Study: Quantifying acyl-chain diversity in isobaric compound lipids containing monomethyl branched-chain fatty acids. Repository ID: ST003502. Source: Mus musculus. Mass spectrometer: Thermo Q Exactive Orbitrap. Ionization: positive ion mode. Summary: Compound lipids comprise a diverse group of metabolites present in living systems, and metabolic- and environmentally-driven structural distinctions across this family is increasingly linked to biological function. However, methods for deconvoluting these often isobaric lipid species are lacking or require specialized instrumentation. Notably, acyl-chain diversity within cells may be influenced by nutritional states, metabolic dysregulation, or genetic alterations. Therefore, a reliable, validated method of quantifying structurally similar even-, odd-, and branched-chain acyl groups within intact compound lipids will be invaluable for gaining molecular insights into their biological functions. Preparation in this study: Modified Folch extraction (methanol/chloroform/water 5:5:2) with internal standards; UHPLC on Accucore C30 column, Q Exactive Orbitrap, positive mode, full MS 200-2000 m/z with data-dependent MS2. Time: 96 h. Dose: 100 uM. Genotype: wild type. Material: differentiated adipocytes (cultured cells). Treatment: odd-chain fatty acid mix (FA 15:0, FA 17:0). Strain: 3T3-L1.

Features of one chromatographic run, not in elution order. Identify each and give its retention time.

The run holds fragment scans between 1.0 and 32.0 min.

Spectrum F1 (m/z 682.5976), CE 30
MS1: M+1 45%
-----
57.0699[27] (C4H9+);
67.0542[13] (C5H7+);
69.0698[17] (C5H9+);
71.0491[59] (C4H7O+);
71.0855[21] (C5H11+);
81.0696[26] (C6H9+);
83.0852[27] (C6H11+);
85.1011[17] (C6H13+);
95.0852[33] (C7H11+);
97.1010[18] (C7H13+);
109.1009[18] (C8H13+);
383.3148[77] (C23H43O4+);
409.3300[100] (C25H45O4+);
577.5170[43] (C37H69O4+)
-----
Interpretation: Likely formula C41H76O6 ([M+NH4]+, ion C41H80NO6+). Class: Glycerolipids. It comes off at 22.59 min.

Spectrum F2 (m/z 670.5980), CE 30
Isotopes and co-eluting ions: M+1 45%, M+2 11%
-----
57.0699[44] (C4H9+);
71.0855[25] (C5H11+);
81.0698[14] (C6H9+);
83.0853[11] (C6H11+);
85.0645[24] (C5H9O+);
85.1011[18] (C6H13+);
95.0854[18] (C7H11+);
97.1007[6] (C7H13+);
109.1010[13] (C8H13+);
123.1161[7] (C9H15+);
239.2358[8] (C16H31O+);
397.3292[100] (C24H45O4+);
411.3442[8];
551.5016[29] (C35H67O4+)
-----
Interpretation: triacylglycerol; TG 37:0; C40H76O6; [M+NH4]+. It comes off at 22.87 min.

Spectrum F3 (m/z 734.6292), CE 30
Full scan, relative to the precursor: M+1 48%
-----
57.0699[18] (C4H9+);
67.0542[29] (C5H7+);
69.0697[39] (C5H9+);
81.0699[43] (C6H9+);
83.0853[26] (C6H11+);
93.0697[23] (C7H9+);
95.0853[40] (C7H11+);
97.1008[24] (C7H13+);
107.0852[27] (C8H11+);
109.1009[19] (C8H13+);
121.1007[30] (C9H13+);
135.1165[50] (C10H15+);
463.3768[100] (C29H51O4+);
547.4702[48] (C35H63O4+)
-----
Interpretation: Lipid: TG 42:3 (C45H80O6, [M+NH4]+). Only the total of carbons and double bonds is known. It comes off at 22.52 min.

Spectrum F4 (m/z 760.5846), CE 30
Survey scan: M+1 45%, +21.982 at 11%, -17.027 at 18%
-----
67.0540[37] (C5H7+);
69.0698[41] (C5H9+);
81.0696[50] (C6H9+);
95.0853[100] (C7H11+);
102.1179[27];
109.1015[37] (C8H13+);
135.1167[55] (C10H15+);
184.0732[32] (C5H15NO4P+);
208.2376[29];
489.3916[55];
547.4722[59] (C35H63O4+);
735.6011[42]
-----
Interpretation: Likely formula C42H82NO8P ([M+H]+, ion C42H83NO8P+). Class: Glycerophospholipids. It comes off at 22.75 min.

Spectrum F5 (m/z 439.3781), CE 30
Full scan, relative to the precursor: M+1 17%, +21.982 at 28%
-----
57.0699[100] (C4H9+);
71.0855[41] (C5H11+);
85.1010[21] (C6H13+);
92.0093[26];
95.0849[24] (C7H11+);
123.1168[18] (C9H15+);
127.1111[37] (C8H15O+);
290.8509[20];
439.3775[26] (C27H51O4+ precursor)
-----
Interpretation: Ion formula C27H51O4+; adduct and structure open. Class: Glycerolipids. May be an in-source fragment. It comes off at 23.01 min.

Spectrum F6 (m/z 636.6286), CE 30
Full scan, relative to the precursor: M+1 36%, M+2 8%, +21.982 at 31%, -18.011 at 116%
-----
250.2543[5];
252.2670[11] (C17H34N+);
264.2684[100] (C18H34N+);
278.2832[6] (C19H36N+);
282.2785[14] (C18H36NO+)
-----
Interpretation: Fragments are those of a ceramide. Mass fits Cer 18:1;O2/23:0, C41H81NO3, as [M+H]+. Double-bond positions are not determined. It comes off at 22.74 min.

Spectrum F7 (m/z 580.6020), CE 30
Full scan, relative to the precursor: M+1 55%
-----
92.0079[15];
92.0125[5];
185.8763[4];
261.7475[5];
296.3301[20] (C20H42N+);
311.2942[6] (C20H39O2+);
314.3413[100] (C20H44NO+);
580.6017[19] (C38H78NO2+ precursor)
-----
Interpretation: Ion formula C38H78NO2+; adduct and structure open. Class: Fatty Acyls. It comes off at 23.12 min.

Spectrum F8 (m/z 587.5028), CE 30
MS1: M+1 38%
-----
57.0699[9] (C4H9+);
71.0854[11] (C5H11+);
149.0230[100] (C8H5O3+)
-----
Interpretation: Ion formula C38H67O4+; adduct and structure open. Class: Benzene and substituted derivatives. It comes off at 23.24 min.

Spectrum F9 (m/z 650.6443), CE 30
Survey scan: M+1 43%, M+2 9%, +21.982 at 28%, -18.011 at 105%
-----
252.2679[11] (C17H34N+);
264.2678[100] (C18H34N+);
282.2782[12] (C18H36NO+)
-----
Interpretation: ceramide; Cer 18:1;O2/24:0; C42H83NO3; [M+H]+. Double-bond positions are not determined. It comes off at 23.06 min.

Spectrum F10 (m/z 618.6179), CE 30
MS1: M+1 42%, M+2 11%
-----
252.2681[12] (C17H34N+);
264.2676[100] (C18H34N+);
278.2840[7] (C19H36N+);
282.2781[11] (C18H36NO+)
-----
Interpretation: Head-group and chain ions give ceramide: Cer 18:1;O2/23:0, C41H81NO3, [M+H-H2O]+. Double-bond positions are not determined. It comes off at 22.74 min.

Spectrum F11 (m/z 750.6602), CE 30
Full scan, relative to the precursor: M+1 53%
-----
57.0699[37] (C4H9+);
67.0542[38] (C5H7+);
69.0698[46] (C5H9+);
71.0854[36] (C5H11+);
81.0696[69] (C6H9+);
83.0852[48] (C6H11+);
95.0853[84] (C7H11+);
97.1008[38] (C7H13+);
109.1009[47] (C8H13+);
121.1008[47] (C9H13+);
135.1165[39] (C10H15+);
465.3930[35] (C29H53O4+);
479.4083[100] (C30H55O4+);
507.4404[41] (C32H59O4+)
-----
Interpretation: Lipid: TG 43:2 (C46H84O6, [M+NH4]+). It comes off at 23.23 min.

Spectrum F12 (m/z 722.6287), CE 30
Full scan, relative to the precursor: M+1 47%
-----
57.0699[42] (C4H9+);
67.0542[28] (C5H7+);
69.0698[31] (C5H9+);
81.0697[46] (C6H9+);
83.0852[28] (C6H11+);
95.0852[44] (C7H11+);
97.1009[24] (C7H13+);
109.1009[25] (C8H13+);
121.1010[35] (C9H13+);
135.1165[27] (C10H15+);
423.3453[28] (C26H47O4+);
437.3606[27] (C27H49O4+);
451.3775[100] (C28H51O4+);
547.4699[24] (C35H63O4+)
-----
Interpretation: [M+NH4]+ of TG 41:2, C44H80O6 (rule-based lipid annotation). It comes off at 22.68 min.

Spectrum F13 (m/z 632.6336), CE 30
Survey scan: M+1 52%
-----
252.2681[11] (C17H34N+);
264.2675[100] (C18H34N+);
278.2847[6];
282.2773[15]
-----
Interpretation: Head-group and chain ions give ceramide: Cer 18:1;O2/24:0, C42H83NO3, [M+H-H2O]+. It comes off at 23.05 min.

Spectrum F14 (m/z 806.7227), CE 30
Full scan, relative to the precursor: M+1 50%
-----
71.0855[6] (C5H11+);
88.1118[100];
92.0094[7];
102.1272[7]
-----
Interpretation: Ion formula C50H96NO6+; adduct and structure open. Class: Glycerolipids. It comes off at 22.89 min.

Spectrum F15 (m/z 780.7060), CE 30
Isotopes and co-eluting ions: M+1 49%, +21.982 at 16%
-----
71.0853[7] (C5H11+);
88.1118[100];
92.0074[5];
95.0853[4] (C7H11+);
549.4849[7] (C35H65O4+)
-----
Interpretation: Ion formula C48H94NO6+; adduct and structure open. Class: Glycerolipids. It comes off at 23.03 min.

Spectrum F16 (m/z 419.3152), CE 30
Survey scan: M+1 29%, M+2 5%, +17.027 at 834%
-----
54.9917[5];
57.0702[40] (C4H9+);
71.0853[100] (C5H11+);
74.9125[7];
85.1011[49] (C6H13+);
149.0232[94] (C8H5O3+);
167.0361[6];
291.2968[8];
328.7553[7]
-----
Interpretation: Ion formula C26H43O4+; adduct and structure open. Class: Benzene and substituted derivatives. It comes off at 23.07 min.

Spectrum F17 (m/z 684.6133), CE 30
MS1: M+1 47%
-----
57.0699[28] (C4H9+);
71.0855[49] (C5H11+);
81.0698[15] (C6H9+);
83.0853[11] (C6H11+);
85.1010[17] (C6H13+);
95.0853[23] (C7H11+);
97.1008[7] (C7H13+);
99.0803[39] (C6H11O+);
109.1010[14] (C8H13+);
123.1167[8] (C9H15+);
239.2374[9] (C16H31O+);
397.3261[8];
411.3448[100] (C25H47O4+);
551.5009[33] (C35H67O4+)
-----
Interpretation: triacylglycerol; TG 38:0; C41H78O6; [M+NH4]+. Sum composition; the individual chains are not resolved. It comes off at 23.17 min.

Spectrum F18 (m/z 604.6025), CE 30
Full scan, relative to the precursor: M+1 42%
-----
82.0648[4] (C5H8N+);
92.0074[4];
98.9842[16];
236.2366[15] (C16H30N+);
250.2529[28] (C17H32N+);
252.2680[9] (C17H34N+);
264.2676[100] (C18H34N+);
282.2784[12] (C18H36NO+)
-----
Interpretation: [M+H-H2O]+ of Cer 18:1;O2/22:0, C40H79NO3 (rule-based lipid annotation). Double-bond positions are not determined. It comes off at 22.51 min.

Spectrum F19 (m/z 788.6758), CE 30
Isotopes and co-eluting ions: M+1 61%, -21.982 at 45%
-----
67.0542[64] (C5H7+);
69.0696[70] (C5H9+);
81.0698[93] (C6H9+);
83.0852[56] (C6H11+);
95.0853[100] (C7H11+);
97.1010[48] (C7H13+);
109.1010[84] (C8H13+);
121.1008[72] (C9H13+);
135.1159[53] (C10H15+);
311.2574[38] (C19H35O3+);
517.4229[83] (C33H57O4+);
519.4371[76];
545.4567[68] (C35H61O4+);
547.4699[49] (C35H63O4+)
-----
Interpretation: triacylglycerol; TG 46:4; C49H86O6; [M+NH4]+. Sum composition; the individual chains are not resolved. It comes off at 23.06 min.

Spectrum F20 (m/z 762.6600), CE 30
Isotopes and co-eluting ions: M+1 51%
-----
67.0542[24] (C5H7+);
69.0698[34] (C5H9+);
81.0698[48] (C6H9+);
83.0852[39] (C6H11+);
93.0697[19] (C7H9+);
95.0852[45] (C7H11+);
97.1009[29] (C7H13+);
107.0851[19] (C8H11+);
109.1010[27] (C8H13+);
121.1009[43] (C9H13+);
135.1166[37] (C10H15+);
491.4102[100];
519.4376[43];
547.4694[48] (C35H63O4+)
-----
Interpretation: [M+NH4]+ of TG 44:3, C47H84O6 (rule-based lipid annotation). Only the total of carbons and double bonds is known. It comes off at 23.01 min.

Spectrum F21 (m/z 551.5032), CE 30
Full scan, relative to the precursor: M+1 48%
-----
52.9107[18];
57.0699[100] (C4H9+);
67.0542[31] (C5H7+);
69.0699[17] (C5H9+);
71.0853[100] (C5H11+);
81.0696[52] (C6H9+);
83.0855[51] (C6H11+);
85.1008[56] (C6H13+);
95.0853[62] (C7H11+);
109.1006[27] (C8H13+);
123.1166[30] (C9H15+);
508.9371[23];
551.5001[89] (C35H67O4+ precursor)
-----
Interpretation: Ion formula C35H67O4+; adduct and structure open. Class: Glycerolipids. It comes off at 22.62 min.

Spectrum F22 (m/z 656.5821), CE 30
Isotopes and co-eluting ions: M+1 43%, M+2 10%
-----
57.0699[19] (C4H9+);
69.0699[6] (C5H9+);
71.0491[28] (C4H7O+);
71.0855[20] (C5H11+);
81.0698[10] (C6H9+);
83.0852[11] (C6H11+);
85.1009[16] (C6H13+);
95.0852[17] (C7H11+);
97.1011[6] (C7H13+);
109.1010[12] (C8H13+);
123.1163[7] (C9H15+);
239.2368[9] (C16H31O+);
383.3148[100] (C23H43O4+);
551.5012[32] (C35H67O4+)
-----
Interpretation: Likely formula C39H74O6 ([M+NH4]+, ion C39H78NO6+). It comes off at 22.65 min.

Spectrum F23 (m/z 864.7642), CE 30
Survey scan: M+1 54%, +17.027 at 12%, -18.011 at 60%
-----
69.0698[35] (C5H9+);
71.0855[28] (C5H11+);
81.0699[58] (C6H9+);
83.0858[62] (C6H11+);
95.0854[70] (C7H11+);
97.1011[34] (C7H13+);
102.1280[52];
109.1014[49] (C8H13+);
121.1011[45] (C9H13+);
123.1171[29] (C9H15+);
549.4875[100] (C35H65O4+);
575.5000[26] (C37H67O4+);
591.4944[54];
593.5107[49] (C37H69O5+)
-----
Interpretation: Ion formula C53H102NO7+; adduct and structure open. Class: Glycerolipids. It comes off at 23.11 min.

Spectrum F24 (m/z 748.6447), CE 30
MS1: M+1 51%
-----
67.0542[41] (C5H7+);
69.0699[36] (C5H9+);
81.0696[56] (C6H9+);
83.0853[44] (C6H11+);
93.0695[26] (C7H9+);
95.0854[48] (C7H11+);
97.1011[30] (C7H13+);
109.1011[32] (C8H13+);
121.1011[45] (C9H13+);
135.1167[50] (C10H15+);
463.3782[35] (C29H51O4+);
477.3924[100] (C30H53O4+);
547.4698[27] (C35H63O4+);
561.4859[33] (C36H65O4+)
-----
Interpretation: triacylglycerol; TG 43:3; C46H82O6; [M+NH4]+. It comes off at 22.77 min.

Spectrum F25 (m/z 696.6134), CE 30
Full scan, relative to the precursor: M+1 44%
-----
57.0700[51] (C4H9+);
69.0698[30] (C5H9+);
71.0853[69] (C5H11+);
81.0696[44] (C6H9+);
85.1010[45] (C6H13+);
95.0853[56] (C7H11+);
99.0801[44] (C6H11O+);
109.1011[31] (C8H13+);
411.3461[41] (C25H47O4+);
423.3453[100] (C26H47O4+);
425.3628[49] (C26H49O4+);
437.3597[42];
549.4884[34] (C35H65O4+);
563.5010[62] (C36H67O4+)
-----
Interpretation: [M+NH4]+ of TG 39:1, C42H78O6 (rule-based lipid annotation). It comes off at 22.77 min.

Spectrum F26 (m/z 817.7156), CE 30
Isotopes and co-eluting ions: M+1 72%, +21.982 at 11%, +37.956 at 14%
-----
86.0959[4] (C5H12N+);
184.0731[100] (C5H15NO4P+);
551.3267[4];
742.8549[5]
-----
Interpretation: [M+H]+ of SM 42:0;O2, C47H97N2O6P (rule-based lipid annotation). It comes off at 22.51 min.

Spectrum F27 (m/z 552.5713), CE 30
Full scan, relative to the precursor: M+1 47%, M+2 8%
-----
268.2986[8] (C18H38N+);
283.2612[12];
286.3098[47] (C18H40NO+);
296.3295[24] (C20H42N+);
311.2943[5] (C20H39O2+);
314.3417[100] (C20H44NO+);
534.5685[5];
552.5731[25] (C36H74NO2+ precursor)
-----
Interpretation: Ion formula C36H74NO2+; adduct and structure open. Class: Fatty Acyls. It comes off at 22.44 min.

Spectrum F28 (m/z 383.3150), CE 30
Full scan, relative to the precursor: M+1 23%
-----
54.9233[9];
57.0699[49] (C4H9+);
69.0698[12] (C5H9+);
71.0492[100] (C4H7O+);
71.0854[57] (C5H11+);
81.0696[30] (C6H9+);
83.0853[16] (C6H11+);
85.1011[21] (C6H13+);
92.0104[12];
95.0853[29] (C7H11+);
109.1010[19] (C8H13+);
124.0994[11];
127.0560[12];
383.3152[50] (C23H43O4+ precursor)
-----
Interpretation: Ion formula C23H43O4+; adduct and structure open. Class: Glycerolipids. May be an in-source fragment. It comes off at 22.59 min.

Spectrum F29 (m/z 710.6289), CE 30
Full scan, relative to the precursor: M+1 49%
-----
57.0701[100] (C4H9+);
67.0542[24] (C5H7+);
69.0698[24] (C5H9+);
71.0853[38] (C5H11+);
81.0696[45] (C6H9+);
83.0853[30] (C6H11+);
85.1011[25] (C6H13+);
95.0853[54] (C7H11+);
97.1011[22] (C7H13+);
109.1010[36] (C8H13+);
127.1112[41] (C8H15O+);
437.3605[99] (C27H49O4+);
439.3786[82] (C27H51O4+);
549.4891[64]
-----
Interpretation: triacylglycerol; TG 40:1; C43H80O6; [M+NH4]+. It comes off at 22.99 min.
